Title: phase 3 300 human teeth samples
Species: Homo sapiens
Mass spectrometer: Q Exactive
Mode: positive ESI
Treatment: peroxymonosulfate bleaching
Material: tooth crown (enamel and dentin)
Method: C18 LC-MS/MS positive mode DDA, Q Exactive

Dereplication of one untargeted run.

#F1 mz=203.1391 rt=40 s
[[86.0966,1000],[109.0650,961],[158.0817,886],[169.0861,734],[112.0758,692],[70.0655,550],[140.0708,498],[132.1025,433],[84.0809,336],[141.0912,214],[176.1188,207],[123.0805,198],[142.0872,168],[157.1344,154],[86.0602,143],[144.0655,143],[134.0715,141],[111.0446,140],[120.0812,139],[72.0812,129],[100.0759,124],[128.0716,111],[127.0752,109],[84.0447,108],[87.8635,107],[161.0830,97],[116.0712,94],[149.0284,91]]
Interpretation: Likely formula C9H18N2O3 ([M+H]+, ion C9H19N2O3+).
Fragment ions: 70.0655 = C4H8N+ loss of C5H11NO3; 72.0812 = C4H10N+ loss of C5H9NO3; 84.0447 = C4H6NO+ loss of C5H13NO2; 84.0809 = C5H10N+ loss of C4H9NO3; 86.0602 = C4H8NO+ loss of C5H11NO2; 86.0966 = C5H12N+ loss of C4H7NO3; 100.0759 = C5H10NO+ loss of C4H9NO2; 109.0650 = C7H9O+ loss of C2H10N2O2; 111.0446 = C6H7O2+ loss of C3H12N2O; 112.0758 = C6H10NO+ loss of C3H9NO2; 116.0712 = C5H10NO2+ loss of C4H9NO; 120.0812 = C8H10N+ loss of CH9NO3; 123.0805 = C8H11O+ loss of CH8N2O2; 127.0752 = C7H11O2+ loss of C2H8N2O; 128.0716 = C6H10NO2+ loss of C3H9NO; 132.1025 = C6H14NO2+ loss of C3H5NO; 140.0708 = C7H10NO2+ loss of C2H9NO; 141.0912 = C8H13O2+ loss of CH6N2O; 142.0872 = C7H12NO2+ loss of C2H7NO; 144.0655 = C6H10NO3+ loss of C3H9N; 157.1344 = C8H17N2O+ loss of CH2O2; 158.0817 = C7H12NO3+ loss of C2H7N
Ranked candidates for C9H18N2O3 [M+H]+: Ala-Ile, CCC(C)C(NC(=O)C(C)N)C(=O)O: 6%; Ala-Leu, CC(C)CC(NC(=O)C(C)N)C(=O)O: 4%; not listed: 90%

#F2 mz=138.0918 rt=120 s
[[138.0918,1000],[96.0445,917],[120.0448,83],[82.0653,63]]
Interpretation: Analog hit: 2-Propylphenol | CCCc1ccccc1O | [M+H]+ | delta +0.9952 | +N -CH. Ion C8H12NO+, neutral C8H11NO. The scaffold is a hypothesis.
Fragment ions: 82.0653 = C5H8N+ loss of C3H4O; 96.0445 = C5H6NO+ loss of C3H6; 138.0918 = C8H12NO+ precursor

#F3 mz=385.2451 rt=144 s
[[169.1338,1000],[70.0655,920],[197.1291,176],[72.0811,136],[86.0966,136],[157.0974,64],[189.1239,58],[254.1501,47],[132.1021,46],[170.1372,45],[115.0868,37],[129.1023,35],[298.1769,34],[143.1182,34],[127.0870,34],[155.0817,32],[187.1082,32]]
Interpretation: Likely formula C18H32N4O5 ([M+H]+, ion C18H33N4O5+).
Fragment ions: 70.0655 = C4H8N+; 72.0811 = C4H10N+; 86.0966 = C5H12N+; 132.1021 = C6H14NO2+; 157.0974 = C7H13N2O2+; 169.1338 = C9H17N2O+; 189.1239 = C8H17N2O3+ loss of C10H16N2O2; 197.1291 = C10H17N2O2+ loss of C8H16N2O3; 254.1501 = C12H20N3O3+ loss of C6H13NO2

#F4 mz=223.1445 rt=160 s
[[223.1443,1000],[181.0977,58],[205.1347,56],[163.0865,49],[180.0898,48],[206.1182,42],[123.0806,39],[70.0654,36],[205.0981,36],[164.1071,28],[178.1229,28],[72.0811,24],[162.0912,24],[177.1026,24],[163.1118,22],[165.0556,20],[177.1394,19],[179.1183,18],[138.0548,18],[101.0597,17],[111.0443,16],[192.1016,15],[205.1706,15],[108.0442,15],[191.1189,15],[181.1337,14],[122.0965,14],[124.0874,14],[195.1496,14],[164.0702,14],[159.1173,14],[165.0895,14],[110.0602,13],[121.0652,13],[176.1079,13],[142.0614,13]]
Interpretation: Ion formula C12H19N2O2+; adduct and structure open.
Fragment ions: 70.0654 = C4H8N+ loss of C8H11NO2; 72.0811 = C4H10N+ loss of C8H9NO2; 101.0597 = C5H9O2+ loss of C7H10N2; 108.0442 = C6H6NO+ loss of C6H13NO; 110.0602 = C6H8NO+ loss of C6H11NO; 111.0443 = C6H7O2+ loss of C6H12N2; 121.0652 = C8H9O+ loss of C4H10N2O; 122.0965 = C8H12N+ loss of C4H7NO2; 123.0806 = C8H11O+ loss of C4H8N2O; 138.0548 = C7H8NO2+ loss of C5H11N; 162.0912 = C10H12NO+ loss of C2H7NO; 163.0865 = C9H11N2O+ loss of C3H8O; 163.1118 = C11H15O+ loss of CH4N2O; 164.0702 = C9H10NO2+ loss of C3H9N; 164.1071 = C10H14NO+ loss of C2H5NO; 176.1079 = C11H14NO+ loss of CH5NO; 177.1026 = C10H13N2O+ loss of C2H6O; 177.1394 = C11H17N2+ loss of CH2O2; 178.1229 = C11H16NO+ loss of CH3NO; 179.1183 = C10H15N2O+ loss of C2H4O; 180.0898 = C9H12N2O2+•; 181.0977 = C9H13N2O2+ loss of C3H6; 181.1337 = C10H17N2O+ loss of C2H2O; 191.1189 = C11H15N2O+ loss of CH4O; 192.1016 = C11H14NO2+ loss of CH5N; 195.1496 = C11H19N2O+ loss of CO; 205.1347 = C12H17N2O+ loss of H2O; 206.1182 = C12H16NO2+ loss of NH3; 223.1443 = C12H19N2O2+ precursor

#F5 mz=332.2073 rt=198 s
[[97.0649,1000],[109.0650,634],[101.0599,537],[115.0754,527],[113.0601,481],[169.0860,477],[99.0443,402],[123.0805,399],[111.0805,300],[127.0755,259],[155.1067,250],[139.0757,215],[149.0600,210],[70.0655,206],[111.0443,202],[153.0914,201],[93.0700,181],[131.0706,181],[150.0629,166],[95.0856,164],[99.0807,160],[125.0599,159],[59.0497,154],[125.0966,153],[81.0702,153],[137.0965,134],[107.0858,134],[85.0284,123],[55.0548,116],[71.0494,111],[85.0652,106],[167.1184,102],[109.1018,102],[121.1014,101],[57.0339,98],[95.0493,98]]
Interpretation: Ion formula C16H30NO6+; adduct and structure open.
Fragment ions: 55.0548 = C4H7+; 57.0339 = C3H5O+; 59.0497 = C3H7O+; 71.0494 = C4H7O+; 81.0702 = C6H9+; 85.0284 = C4H5O2+; 85.0652 = C5H9O+; 93.0700 = C7H9+; 95.0493 = C6H7O+; 95.0856 = C7H11+; 97.0649 = C6H9O+; 99.0443 = C5H7O2+; 99.0807 = C6H11O+; 101.0599 = C5H9O2+; 107.0858 = C8H11+; 109.0650 = C7H9O+; 109.1018 = C8H13+; 111.0443 = C6H7O2+; 111.0805 = C7H11O+; 113.0601 = C6H9O2+; 115.0754 = C6H11O2+; 121.1014 = C9H13+; 123.0805 = C8H11O+; 125.0599 = C7H9O2+; 125.0966 = C8H13O+; 127.0755 = C7H11O2+; 131.0706 = C6H11O3+; 137.0965 = C9H13O+ loss of C7H17NO5; 139.0757 = C8H11O2+ loss of C8H19NO4; 149.0600 = C9H9O2+ loss of C7H21NO4; 153.0914 = C9H13O2+ loss of C7H17NO4; 155.1067 = C9H15O2+ loss of C7H15NO4; 169.0860 = C9H13O3+ loss of C7H17NO3
